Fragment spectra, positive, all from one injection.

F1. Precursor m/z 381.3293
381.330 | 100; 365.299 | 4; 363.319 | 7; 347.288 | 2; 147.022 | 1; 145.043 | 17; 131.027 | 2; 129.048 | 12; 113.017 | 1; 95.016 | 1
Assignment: Unassigned. RT = 10.0 min

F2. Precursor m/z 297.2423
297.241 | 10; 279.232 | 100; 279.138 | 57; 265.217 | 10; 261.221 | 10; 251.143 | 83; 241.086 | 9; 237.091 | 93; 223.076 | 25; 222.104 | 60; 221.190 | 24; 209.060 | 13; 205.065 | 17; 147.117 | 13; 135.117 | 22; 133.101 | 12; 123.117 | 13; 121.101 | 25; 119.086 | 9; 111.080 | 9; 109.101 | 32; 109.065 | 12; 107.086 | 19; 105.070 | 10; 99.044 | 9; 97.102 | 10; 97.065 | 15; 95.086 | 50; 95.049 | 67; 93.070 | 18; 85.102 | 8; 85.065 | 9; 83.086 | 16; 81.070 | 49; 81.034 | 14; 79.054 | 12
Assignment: Composition C18H33O3+; not identified further. Confidence 0.99. RT = 10.1 min.
Peak formulas, by exact mass: m/z 79.054 C6H7+; m/z 81.034 C5H5O+; m/z 81.070 C6H9+; m/z 83.086 C6H11+; m/z 85.065 C5H9O+; m/z 85.102 C6H13+; m/z 93.070 C7H9+; m/z 95.049 C6H7O+; m/z 95.086 C7H11+; m/z 97.065 C6H9O+; m/z 97.102 C7H13+; m/z 99.044 C5H7O2+; m/z 105.070 C8H9+; m/z 107.086 C8H11+; m/z 109.065 C7H9O+; m/z 109.101 C8H13+; m/z 111.080 C7H11O+; m/z 119.086 C9H11+; m/z 121.101 C9H13+; m/z 123.117 C9H15+; m/z 133.101 C10H13+; m/z 135.117 C10H15+; m/z 147.117 C11H15+; m/z 221.190 C15H25O+; m/z 261.221 C18H29O+; m/z 265.217 C17H29O2+; m/z 279.232 C18H31O2+; m/z 297.241 C18H33O3+ precursor

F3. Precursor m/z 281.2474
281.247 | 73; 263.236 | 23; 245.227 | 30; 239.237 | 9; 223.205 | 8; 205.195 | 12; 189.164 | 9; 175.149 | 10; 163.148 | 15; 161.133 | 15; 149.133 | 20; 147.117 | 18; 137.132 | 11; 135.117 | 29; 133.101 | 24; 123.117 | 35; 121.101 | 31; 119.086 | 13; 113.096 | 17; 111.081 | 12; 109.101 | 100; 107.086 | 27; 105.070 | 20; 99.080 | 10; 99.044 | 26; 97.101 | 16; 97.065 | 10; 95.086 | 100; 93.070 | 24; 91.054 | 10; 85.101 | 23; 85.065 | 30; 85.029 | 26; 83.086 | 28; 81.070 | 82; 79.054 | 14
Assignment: Composition C18H33O2+; not identified further. Confidence 1.00. RT = 10.1 min.
Peak formulas, by exact mass: m/z 79.054 C6H7+; m/z 81.070 C6H9+; m/z 83.086 C6H11+; m/z 85.029 C4H5O2+; m/z 85.065 C5H9O+; m/z 85.101 C6H13+; m/z 91.054 C7H7+; m/z 93.070 C7H9+; m/z 95.086 C7H11+; m/z 97.065 C6H9O+; m/z 97.101 C7H13+; m/z 99.044 C5H7O2+; m/z 99.080 C6H11O+; m/z 105.070 C8H9+; m/z 107.086 C8H11+; m/z 109.101 C8H13+; m/z 111.081 C7H11O+; m/z 113.096 C7H13O+; m/z 119.086 C9H11+; m/z 121.101 C9H13+; m/z 123.117 C9H15+; m/z 133.101 C10H13+; m/z 135.117 C10H15+; m/z 137.132 C10H17+; m/z 147.117 C11H15+; m/z 149.133 C11H17+; m/z 163.148 C12H19+; m/z 205.195 C15H25+; m/z 223.205 C15H27O+; m/z 239.237 C16H31O+; m/z 245.227 C18H29+; m/z 263.236 C18H31O+; m/z 281.247 C18H33O2+ precursor

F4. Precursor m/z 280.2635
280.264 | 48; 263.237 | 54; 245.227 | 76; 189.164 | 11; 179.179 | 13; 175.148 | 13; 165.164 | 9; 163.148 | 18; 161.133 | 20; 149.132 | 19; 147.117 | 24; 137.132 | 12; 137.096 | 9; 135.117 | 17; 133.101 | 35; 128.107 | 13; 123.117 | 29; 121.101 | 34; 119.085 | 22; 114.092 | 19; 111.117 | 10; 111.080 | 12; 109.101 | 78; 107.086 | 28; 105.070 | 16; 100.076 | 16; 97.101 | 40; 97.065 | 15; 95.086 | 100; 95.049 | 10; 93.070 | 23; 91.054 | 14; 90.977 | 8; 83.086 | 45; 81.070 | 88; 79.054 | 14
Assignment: Composition C18H34NO+; not identified further. Confidence 0.99. RT = 10.2 min.
Peak formulas, by exact mass: m/z 79.054 C6H7+; m/z 81.070 C6H9+; m/z 83.086 C6H11+; m/z 91.054 C7H7+; m/z 93.070 C7H9+; m/z 95.049 C6H7O+; m/z 95.086 C7H11+; m/z 97.065 C6H9O+; m/z 97.101 C7H13+; m/z 100.076 C5H10NO+; m/z 105.070 C8H9+; m/z 107.086 C8H11+; m/z 109.101 C8H13+; m/z 111.080 C7H11O+; m/z 111.117 C8H15+; m/z 114.092 C6H12NO+; m/z 119.085 C9H11+; m/z 121.101 C9H13+; m/z 123.117 C9H15+; m/z 128.107 C7H14NO+; m/z 133.101 C10H13+; m/z 135.117 C10H15+; m/z 137.096 C9H13O+; m/z 137.132 C10H17+; m/z 147.117 C11H15+; m/z 149.132 C11H17+; m/z 163.148 C12H19+; m/z 165.164 C12H21+; m/z 179.179 C13H23+; m/z 245.227 C18H29+; m/z 263.237 C18H31O+; m/z 280.264 C18H34NO+ precursor

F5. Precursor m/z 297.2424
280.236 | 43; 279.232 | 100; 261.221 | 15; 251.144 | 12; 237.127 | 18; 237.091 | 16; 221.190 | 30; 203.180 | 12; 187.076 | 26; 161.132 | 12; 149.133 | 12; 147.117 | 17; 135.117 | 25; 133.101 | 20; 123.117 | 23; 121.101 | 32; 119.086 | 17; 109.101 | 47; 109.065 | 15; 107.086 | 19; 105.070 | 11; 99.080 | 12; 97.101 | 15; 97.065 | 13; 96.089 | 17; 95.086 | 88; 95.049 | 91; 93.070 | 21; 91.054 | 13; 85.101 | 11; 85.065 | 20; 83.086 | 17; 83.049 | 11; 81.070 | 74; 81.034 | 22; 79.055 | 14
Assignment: Composition C18H33O3+; not identified further. Confidence 1.00. RT = 10.2 min.
Peak formulas, by exact mass: m/z 79.055 C6H7+; m/z 81.034 C5H5O+; m/z 81.070 C6H9+; m/z 83.049 C5H7O+; m/z 83.086 C6H11+; m/z 85.065 C5H9O+; m/z 85.101 C6H13+; m/z 91.054 C7H7+; m/z 93.070 C7H9+; m/z 95.049 C6H7O+; m/z 95.086 C7H11+; m/z 97.065 C6H9O+; m/z 97.101 C7H13+; m/z 99.080 C6H11O+; m/z 105.070 C8H9+; m/z 107.086 C8H11+; m/z 109.065 C7H9O+; m/z 109.101 C8H13+; m/z 119.086 C9H11+; m/z 121.101 C9H13+; m/z 123.117 C9H15+; m/z 133.101 C10H13+; m/z 135.117 C10H15+; m/z 147.117 C11H15+; m/z 149.133 C11H17+; m/z 161.132 C12H17+; m/z 203.180 C15H23+; m/z 221.190 C15H25O+; m/z 261.221 C18H29O+; m/z 279.232 C18H31O2+

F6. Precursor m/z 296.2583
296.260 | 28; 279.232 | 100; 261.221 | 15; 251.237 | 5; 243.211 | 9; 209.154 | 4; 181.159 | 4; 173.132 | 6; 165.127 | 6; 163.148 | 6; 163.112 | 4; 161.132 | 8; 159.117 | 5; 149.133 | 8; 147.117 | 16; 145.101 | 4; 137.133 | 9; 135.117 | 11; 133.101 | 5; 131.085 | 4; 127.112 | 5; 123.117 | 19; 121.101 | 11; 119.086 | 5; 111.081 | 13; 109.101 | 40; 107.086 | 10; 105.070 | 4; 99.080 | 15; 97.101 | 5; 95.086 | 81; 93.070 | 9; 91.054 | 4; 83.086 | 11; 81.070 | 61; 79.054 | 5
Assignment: Composition C18H34NO2+; not identified further. Confidence 1.00. RT = 10.2 min.
Peak formulas, by exact mass: m/z 79.054 C6H7+; m/z 81.070 C6H9+; m/z 83.086 C6H11+; m/z 91.054 C7H7+; m/z 93.070 C7H9+; m/z 95.086 C7H11+; m/z 97.101 C7H13+; m/z 99.080 C6H11O+; m/z 105.070 C8H9+; m/z 107.086 C8H11+; m/z 109.101 C8H13+; m/z 111.081 C7H11O+; m/z 119.086 C9H11+; m/z 121.101 C9H13+; m/z 123.117 C9H15+; m/z 127.112 C8H15O+; m/z 133.101 C10H13+; m/z 135.117 C10H15+; m/z 137.133 C10H17+; m/z 145.101 C11H13+; m/z 147.117 C11H15+; m/z 149.133 C11H17+; m/z 159.117 C12H15+; m/z 161.132 C12H17+; m/z 163.148 C12H19+; m/z 165.127 C11H17O+; m/z 181.159 C12H21O+; m/z 243.211 C18H27+; m/z 251.237 C17H31O+; m/z 261.221 C18H29O+; m/z 279.232 C18H31O2+; m/z 296.260 C18H34NO2+ precursor

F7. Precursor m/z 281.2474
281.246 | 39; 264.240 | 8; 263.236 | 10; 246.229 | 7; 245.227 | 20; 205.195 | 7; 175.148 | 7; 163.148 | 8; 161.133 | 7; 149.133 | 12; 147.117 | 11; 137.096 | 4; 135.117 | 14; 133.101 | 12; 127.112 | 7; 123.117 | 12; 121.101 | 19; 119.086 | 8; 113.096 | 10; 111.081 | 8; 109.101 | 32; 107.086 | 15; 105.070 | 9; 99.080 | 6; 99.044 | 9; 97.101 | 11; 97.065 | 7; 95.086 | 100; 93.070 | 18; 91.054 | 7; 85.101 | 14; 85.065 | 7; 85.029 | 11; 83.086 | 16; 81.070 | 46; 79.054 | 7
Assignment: Composition C18H33O2+; not identified further. Confidence 1.00. RT = 10.2 min.
Peak formulas, by exact mass: m/z 79.054 C6H7+; m/z 81.070 C6H9+; m/z 83.086 C6H11+; m/z 85.029 C4H5O2+; m/z 85.065 C5H9O+; m/z 85.101 C6H13+; m/z 91.054 C7H7+; m/z 93.070 C7H9+; m/z 95.086 C7H11+; m/z 97.065 C6H9O+; m/z 97.101 C7H13+; m/z 99.044 C5H7O2+; m/z 99.080 C6H11O+; m/z 105.070 C8H9+; m/z 107.086 C8H11+; m/z 109.101 C8H13+; m/z 111.081 C7H11O+; m/z 113.096 C7H13O+; m/z 119.086 C9H11+; m/z 121.101 C9H13+; m/z 123.117 C9H15+; m/z 127.112 C8H15O+; m/z 133.101 C10H13+; m/z 135.117 C10H15+; m/z 137.096 C9H13O+; m/z 147.117 C11H15+; m/z 149.133 C11H17+; m/z 163.148 C12H19+; m/z 205.195 C15H25+; m/z 245.227 C18H29+; m/z 263.236 C18H31O+; m/z 281.246 C18H33O2+ precursor

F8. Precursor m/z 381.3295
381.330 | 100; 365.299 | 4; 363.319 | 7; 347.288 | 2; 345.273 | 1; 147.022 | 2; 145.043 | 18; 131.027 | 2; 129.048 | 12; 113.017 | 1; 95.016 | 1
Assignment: Unassigned. RT = 10.2 min

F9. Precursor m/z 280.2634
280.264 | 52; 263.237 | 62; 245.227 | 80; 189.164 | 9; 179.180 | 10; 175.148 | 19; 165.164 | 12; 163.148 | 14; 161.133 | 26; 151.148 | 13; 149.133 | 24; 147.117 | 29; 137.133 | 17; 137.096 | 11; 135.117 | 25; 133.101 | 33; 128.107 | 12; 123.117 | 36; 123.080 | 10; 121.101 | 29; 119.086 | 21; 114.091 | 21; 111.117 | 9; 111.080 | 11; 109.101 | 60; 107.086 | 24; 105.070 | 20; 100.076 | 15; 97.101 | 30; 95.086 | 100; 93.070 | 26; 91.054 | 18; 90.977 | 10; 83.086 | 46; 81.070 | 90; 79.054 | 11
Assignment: Composition C18H34NO+; not identified further. Confidence 0.99. RT = 10.3 min.
Peak formulas, by exact mass: m/z 79.054 C6H7+; m/z 81.070 C6H9+; m/z 83.086 C6H11+; m/z 91.054 C7H7+; m/z 93.070 C7H9+; m/z 95.086 C7H11+; m/z 97.101 C7H13+; m/z 100.076 C5H10NO+; m/z 105.070 C8H9+; m/z 107.086 C8H11+; m/z 109.101 C8H13+; m/z 111.080 C7H11O+; m/z 111.117 C8H15+; m/z 114.091 C6H12NO+; m/z 119.086 C9H11+; m/z 121.101 C9H13+; m/z 123.080 C8H11O+; m/z 123.117 C9H15+; m/z 128.107 C7H14NO+; m/z 133.101 C10H13+; m/z 135.117 C10H15+; m/z 137.096 C9H13O+; m/z 137.133 C10H17+; m/z 147.117 C11H15+; m/z 149.133 C11H17+; m/z 151.148 C11H19+; m/z 163.148 C12H19+; m/z 165.164 C12H21+; m/z 179.180 C13H23+; m/z 245.227 C18H29+; m/z 263.237 C18H31O+; m/z 280.264 C18H34NO+ precursor

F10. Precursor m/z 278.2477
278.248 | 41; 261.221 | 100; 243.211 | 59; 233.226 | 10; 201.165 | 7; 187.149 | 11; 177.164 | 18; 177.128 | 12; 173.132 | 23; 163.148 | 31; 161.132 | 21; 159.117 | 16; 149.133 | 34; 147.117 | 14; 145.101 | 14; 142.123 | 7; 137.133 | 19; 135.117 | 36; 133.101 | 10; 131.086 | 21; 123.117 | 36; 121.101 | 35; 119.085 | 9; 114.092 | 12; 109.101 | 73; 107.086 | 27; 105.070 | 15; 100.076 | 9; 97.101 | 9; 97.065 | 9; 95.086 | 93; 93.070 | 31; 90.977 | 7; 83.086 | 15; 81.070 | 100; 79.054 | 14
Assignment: Composition C18H32NO+; not identified further. Confidence 0.96. RT = 10.3 min.
Peak formulas, by exact mass: m/z 79.054 C6H7+; m/z 81.070 C6H9+; m/z 83.086 C6H11+; m/z 93.070 C7H9+; m/z 95.086 C7H11+; m/z 97.065 C6H9O+; m/z 97.101 C7H13+; m/z 100.076 C5H10NO+; m/z 105.070 C8H9+; m/z 107.086 C8H11+; m/z 109.101 C8H13+; m/z 114.092 C6H12NO+; m/z 119.085 C9H11+; m/z 121.101 C9H13+; m/z 123.117 C9H15+; m/z 131.086 C10H11+; m/z 133.101 C10H13+; m/z 135.117 C10H15+; m/z 137.133 C10H17+; m/z 142.123 C8H16NO+; m/z 145.101 C11H13+; m/z 147.117 C11H15+; m/z 149.133 C11H17+; m/z 161.132 C12H17+; m/z 163.148 C12H19+; m/z 177.128 C12H17O+; m/z 177.164 C13H21+; m/z 201.165 C15H21+; m/z 233.226 C17H29+; m/z 243.211 C18H27+; m/z 261.221 C18H29O+; m/z 278.248 C18H32NO+ precursor

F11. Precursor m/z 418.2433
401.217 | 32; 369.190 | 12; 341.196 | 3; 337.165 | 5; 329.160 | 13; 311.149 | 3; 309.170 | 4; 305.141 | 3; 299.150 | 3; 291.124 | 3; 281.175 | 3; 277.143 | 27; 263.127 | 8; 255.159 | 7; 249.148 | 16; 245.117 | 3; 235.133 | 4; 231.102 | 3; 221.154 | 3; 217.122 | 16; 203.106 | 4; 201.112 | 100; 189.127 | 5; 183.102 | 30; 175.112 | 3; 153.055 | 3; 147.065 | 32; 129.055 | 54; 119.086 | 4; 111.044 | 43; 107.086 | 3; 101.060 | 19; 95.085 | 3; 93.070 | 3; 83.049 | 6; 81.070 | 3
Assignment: Composition C20H36NO8+; not identified further. Confidence 1.00. RT = 10.3 min.
Peak formulas, by exact mass: m/z 83.049 C5H7O+; m/z 101.060 C5H9O2+; m/z 111.044 C6H7O2+; m/z 129.055 C6H9O3+; m/z 147.065 C6H11O4+; m/z 183.102 C10H15O3+; m/z 189.127 C13H17O+; m/z 201.112 C10H17O4+; m/z 217.122 C14H17O2+; m/z 255.159 C14H23O4+; m/z 309.170 C17H25O5+; m/z 329.160 C16H25O7+; m/z 337.165 C18H25O6+; m/z 369.190 C19H29O7+; m/z 401.217 C20H33O8+

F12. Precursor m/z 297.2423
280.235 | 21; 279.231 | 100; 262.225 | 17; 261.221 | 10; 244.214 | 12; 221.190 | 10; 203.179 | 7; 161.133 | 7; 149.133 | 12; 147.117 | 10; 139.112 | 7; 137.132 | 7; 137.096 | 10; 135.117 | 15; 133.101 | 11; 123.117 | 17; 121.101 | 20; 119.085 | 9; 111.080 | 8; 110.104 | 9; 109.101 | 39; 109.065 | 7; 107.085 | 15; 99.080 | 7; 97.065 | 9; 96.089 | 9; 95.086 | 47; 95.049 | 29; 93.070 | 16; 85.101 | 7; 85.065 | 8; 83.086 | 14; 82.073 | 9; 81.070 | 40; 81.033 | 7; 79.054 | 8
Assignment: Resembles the [M+H]+ spectrum of 8-hydroxy-8-(3-octyloxiran-2-yl)octanoic acid (CCCCCCCCC1OC1C(O)CCCCCCC(=O)O, m/z 315.2530); the precursor differs by -H2O. (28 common, 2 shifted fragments) That gives C18H33O3+. Treat the relationship as a lead only. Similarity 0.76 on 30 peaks. RT = 10.3 min.
Peak formulas, by exact mass: m/z 79.054 C6H7+; m/z 81.070 C6H9+; m/z 83.086 C6H11+; m/z 85.065 C5H9O+; m/z 93.070 C7H9+; m/z 95.086 C7H11+; m/z 97.065 C6H9O+; m/z 107.085 C8H11+; m/z 109.101 C8H13+; m/z 111.080 C7H11O+; m/z 119.085 C9H11+; m/z 121.101 C9H13+; m/z 123.117 C9H15+; m/z 135.117 C10H15+; m/z 137.096 C9H13O+; m/z 137.132 C10H17+; m/z 147.117 C11H15+; m/z 149.133 C11H17+; m/z 161.133 C12H17+; m/z 261.221 C18H29O+; m/z 279.231 C18H31O2+

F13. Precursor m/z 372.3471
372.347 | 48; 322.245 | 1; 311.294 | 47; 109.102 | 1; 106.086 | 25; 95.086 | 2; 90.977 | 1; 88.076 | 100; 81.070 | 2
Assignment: Likely formula C22H45NO3 ([M+H]+, ion C22H46NO3+). Confidence 0.99. RT = 10.3 min.
Peak formulas, by exact mass: m/z 88.076 C4H10NO+; m/z 106.086 C4H12NO2+; m/z 311.294 C20H39O2+; m/z 372.347 C22H46NO3+ precursor
Chance of each structure for C22H45NO3 [M+H]+: N,N-bis(2-hydroxyethyl)octadecanamide, CCCCCCCCCCCCCCCCCC(=O)N(CCO)CCO (0.28); 2-(2-hydroxyethylamino)ethyl octadecanoate, CCCCCCCCCCCCCCCCCC(=O)OCCNCCO (0.24); none of these (0.48)

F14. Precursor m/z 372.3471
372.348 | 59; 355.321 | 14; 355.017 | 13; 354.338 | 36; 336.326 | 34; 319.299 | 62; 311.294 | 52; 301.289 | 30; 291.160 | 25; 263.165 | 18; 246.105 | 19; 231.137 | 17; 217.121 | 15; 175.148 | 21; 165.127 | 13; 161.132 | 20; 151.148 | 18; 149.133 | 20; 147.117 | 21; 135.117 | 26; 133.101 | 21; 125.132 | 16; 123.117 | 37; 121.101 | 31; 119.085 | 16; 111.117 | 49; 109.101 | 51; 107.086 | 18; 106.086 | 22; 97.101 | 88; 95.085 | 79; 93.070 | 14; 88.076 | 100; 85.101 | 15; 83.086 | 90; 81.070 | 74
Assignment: Composition C22H46NO3+; not identified further. Confidence 0.99. RT = 10.4 min.
Peak formulas, by exact mass: m/z 81.070 C6H9+; m/z 83.086 C6H11+; m/z 85.101 C6H13+; m/z 93.070 C7H9+; m/z 95.085 C7H11+; m/z 97.101 C7H13+; m/z 107.086 C8H11+; m/z 109.101 C8H13+; m/z 111.117 C8H15+; m/z 119.085 C9H11+; m/z 121.101 C9H13+; m/z 123.117 C9H15+; m/z 125.132 C9H17+; m/z 133.101 C10H13+; m/z 135.117 C10H15+; m/z 147.117 C11H15+; m/z 149.133 C11H17+; m/z 151.148 C11H19+; m/z 161.132 C12H17+; m/z 165.127 C11H17O+; m/z 175.148 C13H19+; m/z 301.289 C22H37+; m/z 311.294 C20H39O2+; m/z 319.299 C22H39O+; m/z 336.326 C22H42NO+; m/z 354.338 C22H44NO2+; m/z 355.321 C22H43O3+; m/z 372.348 C22H46NO3+ precursor

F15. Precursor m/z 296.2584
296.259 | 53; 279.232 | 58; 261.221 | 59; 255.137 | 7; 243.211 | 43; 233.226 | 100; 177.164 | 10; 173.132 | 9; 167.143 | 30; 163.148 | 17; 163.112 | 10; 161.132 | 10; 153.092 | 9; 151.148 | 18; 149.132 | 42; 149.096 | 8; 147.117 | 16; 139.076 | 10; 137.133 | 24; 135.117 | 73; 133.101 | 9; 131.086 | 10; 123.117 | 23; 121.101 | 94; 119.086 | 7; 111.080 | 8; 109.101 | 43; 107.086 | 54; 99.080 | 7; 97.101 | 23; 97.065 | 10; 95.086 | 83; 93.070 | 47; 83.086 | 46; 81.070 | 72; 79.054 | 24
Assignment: Composition C18H34NO2+; not identified further. Confidence 1.00. RT = 10.4 min.
Peak formulas, by exact mass: m/z 79.054 C6H7+; m/z 81.070 C6H9+; m/z 83.086 C6H11+; m/z 93.070 C7H9+; m/z 95.086 C7H11+; m/z 97.065 C6H9O+; m/z 97.101 C7H13+; m/z 99.080 C6H11O+; m/z 107.086 C8H11+; m/z 109.101 C8H13+; m/z 111.080 C7H11O+; m/z 119.086 C9H11+; m/z 121.101 C9H13+; m/z 123.117 C9H15+; m/z 131.086 C10H11+; m/z 133.101 C10H13+; m/z 135.117 C10H15+; m/z 137.133 C10H17+; m/z 139.076 C8H11O2+; m/z 147.117 C11H15+; m/z 149.096 C10H13O+; m/z 149.132 C11H17+; m/z 151.148 C11H19+; m/z 153.092 C9H13O2+; m/z 161.132 C12H17+; m/z 163.148 C12H19+; m/z 167.143 C11H19O+; m/z 177.164 C13H21+; m/z 233.226 C17H29+; m/z 243.211 C18H27+; m/z 261.221 C18H29O+; m/z 279.232 C18H31O2+; m/z 296.259 C18H34NO2+ precursor

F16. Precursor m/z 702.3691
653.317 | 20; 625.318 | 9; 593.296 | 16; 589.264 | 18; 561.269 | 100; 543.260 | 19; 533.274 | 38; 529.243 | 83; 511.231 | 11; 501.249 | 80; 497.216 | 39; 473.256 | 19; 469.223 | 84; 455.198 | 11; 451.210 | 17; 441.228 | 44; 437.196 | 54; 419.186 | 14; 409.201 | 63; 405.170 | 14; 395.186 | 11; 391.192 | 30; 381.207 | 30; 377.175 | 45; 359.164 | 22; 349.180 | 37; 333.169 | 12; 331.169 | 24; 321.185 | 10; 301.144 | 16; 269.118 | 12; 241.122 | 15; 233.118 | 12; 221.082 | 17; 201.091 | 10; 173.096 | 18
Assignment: Unknown. RT = 10.5 min

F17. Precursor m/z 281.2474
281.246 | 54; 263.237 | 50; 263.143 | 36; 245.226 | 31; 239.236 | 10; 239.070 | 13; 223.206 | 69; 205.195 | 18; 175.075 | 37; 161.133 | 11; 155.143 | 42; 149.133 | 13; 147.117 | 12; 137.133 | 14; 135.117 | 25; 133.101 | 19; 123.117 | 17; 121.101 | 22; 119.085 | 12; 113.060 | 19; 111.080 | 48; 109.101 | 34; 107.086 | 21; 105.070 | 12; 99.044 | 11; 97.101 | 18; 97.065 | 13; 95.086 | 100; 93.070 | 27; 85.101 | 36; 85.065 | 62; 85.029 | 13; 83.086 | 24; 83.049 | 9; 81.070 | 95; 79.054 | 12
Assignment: Composition C18H33O2+; not identified further. Confidence 1.00. RT = 10.5 min.
Peak formulas, by exact mass: m/z 79.054 C6H7+; m/z 81.070 C6H9+; m/z 83.049 C5H7O+; m/z 83.086 C6H11+; m/z 85.029 C4H5O2+; m/z 85.065 C5H9O+; m/z 85.101 C6H13+; m/z 93.070 C7H9+; m/z 95.086 C7H11+; m/z 97.065 C6H9O+; m/z 97.101 C7H13+; m/z 99.044 C5H7O2+; m/z 105.070 C8H9+; m/z 107.086 C8H11+; m/z 109.101 C8H13+; m/z 111.080 C7H11O+; m/z 113.060 C6H9O2+; m/z 119.085 C9H11+; m/z 121.101 C9H13+; m/z 123.117 C9H15+; m/z 133.101 C10H13+; m/z 135.117 C10H15+; m/z 137.133 C10H17+; m/z 147.117 C11H15+; m/z 149.133 C11H17+; m/z 155.143 C10H19O+; m/z 205.195 C15H25+; m/z 223.206 C15H27O+; m/z 239.236 C16H31O+; m/z 245.226 C18H29+; m/z 263.237 C18H31O+; m/z 281.246 C18H33O2+ precursor

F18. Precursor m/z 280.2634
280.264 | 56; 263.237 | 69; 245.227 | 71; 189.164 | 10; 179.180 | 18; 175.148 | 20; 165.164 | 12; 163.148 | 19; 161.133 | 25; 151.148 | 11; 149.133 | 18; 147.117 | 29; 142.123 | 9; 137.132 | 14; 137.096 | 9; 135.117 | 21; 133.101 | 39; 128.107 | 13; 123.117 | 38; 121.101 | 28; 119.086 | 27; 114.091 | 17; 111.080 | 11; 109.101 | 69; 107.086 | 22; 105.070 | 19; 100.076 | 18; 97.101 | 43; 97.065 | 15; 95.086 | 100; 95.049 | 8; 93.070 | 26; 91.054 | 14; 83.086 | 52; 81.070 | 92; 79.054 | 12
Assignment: Composition C18H34NO+; not identified further. Confidence 0.99. RT = 10.5 min.
Peak formulas, by exact mass: m/z 79.054 C6H7+; m/z 81.070 C6H9+; m/z 83.086 C6H11+; m/z 91.054 C7H7+; m/z 93.070 C7H9+; m/z 95.049 C6H7O+; m/z 95.086 C7H11+; m/z 97.065 C6H9O+; m/z 97.101 C7H13+; m/z 100.076 C5H10NO+; m/z 105.070 C8H9+; m/z 107.086 C8H11+; m/z 109.101 C8H13+; m/z 111.080 C7H11O+; m/z 114.091 C6H12NO+; m/z 119.086 C9H11+; m/z 121.101 C9H13+; m/z 123.117 C9H15+; m/z 128.107 C7H14NO+; m/z 133.101 C10H13+; m/z 135.117 C10H15+; m/z 137.096 C9H13O+; m/z 137.132 C10H17+; m/z 142.123 C8H16NO+; m/z 147.117 C11H15+; m/z 149.133 C11H17+; m/z 151.148 C11H19+; m/z 163.148 C12H19+; m/z 165.164 C12H21+; m/z 179.180 C13H23+; m/z 245.227 C18H29+; m/z 263.237 C18H31O+; m/z 280.264 C18H34NO+ precursor

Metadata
Source given for the study: environmental samples
MS platform: Q Exactive
Study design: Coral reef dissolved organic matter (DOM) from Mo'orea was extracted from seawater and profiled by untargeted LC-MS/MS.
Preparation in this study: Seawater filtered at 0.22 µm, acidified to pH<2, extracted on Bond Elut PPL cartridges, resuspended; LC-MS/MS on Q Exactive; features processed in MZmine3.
Material: seawater DOM (PPL extract)
Method: Q Exactive LC-MS/MS, PPL extract
Setting: coral reef, Mo'orea
Data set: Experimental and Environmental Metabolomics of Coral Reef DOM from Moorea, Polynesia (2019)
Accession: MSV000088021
